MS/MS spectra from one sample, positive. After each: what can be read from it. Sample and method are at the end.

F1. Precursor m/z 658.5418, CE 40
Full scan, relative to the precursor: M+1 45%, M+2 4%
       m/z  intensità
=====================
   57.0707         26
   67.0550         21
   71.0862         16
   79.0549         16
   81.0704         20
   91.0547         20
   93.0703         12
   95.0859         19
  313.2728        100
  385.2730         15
Likely formula C41H68O5 ([M+NH4]+, ion C41H72NO5+). Class: Glycerolipids. Estimated probability 0.99. Elutes at 10.7 min.
Annotated peaks: 385.2730 = C25H37O3+; 313.2728 = C19H37O3+; 95.0859 = C7H11+; 93.0703 = C7H9+; 91.0547 = C7H7+; 81.0704 = C6H9+; 79.0549 = C6H7+; 71.0862 = C5H11+; 67.0550 = C5H7+; 57.0707 = C4H9+

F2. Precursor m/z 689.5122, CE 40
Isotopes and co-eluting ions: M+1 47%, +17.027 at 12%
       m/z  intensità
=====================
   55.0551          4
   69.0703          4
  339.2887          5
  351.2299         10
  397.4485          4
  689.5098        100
Ion formula probably C43H70NaO5+. Elutes at 10.7 min.
Annotated peaks: 689.5098 = precursor; 351.2299 = C22H32NaO2+; 69.0703 = C5H9+; 55.0551 = C4H7+

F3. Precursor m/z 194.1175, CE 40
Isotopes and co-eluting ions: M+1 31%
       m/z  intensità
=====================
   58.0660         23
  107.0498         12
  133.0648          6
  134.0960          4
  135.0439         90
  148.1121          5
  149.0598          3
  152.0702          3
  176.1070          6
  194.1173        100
Unassigned. Elutes at 10.7 min.

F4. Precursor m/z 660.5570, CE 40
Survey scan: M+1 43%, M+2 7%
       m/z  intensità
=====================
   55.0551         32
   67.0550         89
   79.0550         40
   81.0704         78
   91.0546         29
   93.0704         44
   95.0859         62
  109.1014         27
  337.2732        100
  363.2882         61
Likely formula C41H70O5 ([M+NH4]+, ion C41H74NO5+). Estimated probability 0.97. Elutes at 10.7 min.
Annotated peaks: 337.2732 = C21H37O3+; 109.1014 = C8H13+; 95.0859 = C7H11+; 93.0704 = C7H9+; 91.0546 = C7H7+; 81.0704 = C6H9+; 79.0550 = C6H7+; 67.0550 = C5H7+; 55.0551 = C4H7+

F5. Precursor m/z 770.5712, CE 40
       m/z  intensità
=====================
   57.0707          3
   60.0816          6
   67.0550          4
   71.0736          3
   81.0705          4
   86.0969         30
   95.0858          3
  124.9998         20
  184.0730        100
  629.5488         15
The ion is C43H81NO8P+. Class: Glycerophospholipids. Estimated probability 0.99. Elutes at 10.9 min.
Annotated peaks: 629.5488 = C41H73O4+; 184.0730 = C5H15NO4P+; 124.9998 = C2H6O4P+; 86.0969 = C5H12N+; 60.0816 = C3H10N+

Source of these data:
Species: Mus musculus
Mass spectrometer: Thermo Q Exactive Plus Orbitrap
Study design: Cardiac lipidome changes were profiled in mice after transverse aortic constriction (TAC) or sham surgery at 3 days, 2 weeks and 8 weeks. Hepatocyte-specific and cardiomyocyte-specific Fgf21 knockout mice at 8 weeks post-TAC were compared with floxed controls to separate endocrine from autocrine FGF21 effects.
Run details: time: 2 weeks post-surgery; material: heart; method: positive ion mode, reversed phase C18; treatment: sham surgery (control); genotype: Fgf21 floxed control (wild type)
Study: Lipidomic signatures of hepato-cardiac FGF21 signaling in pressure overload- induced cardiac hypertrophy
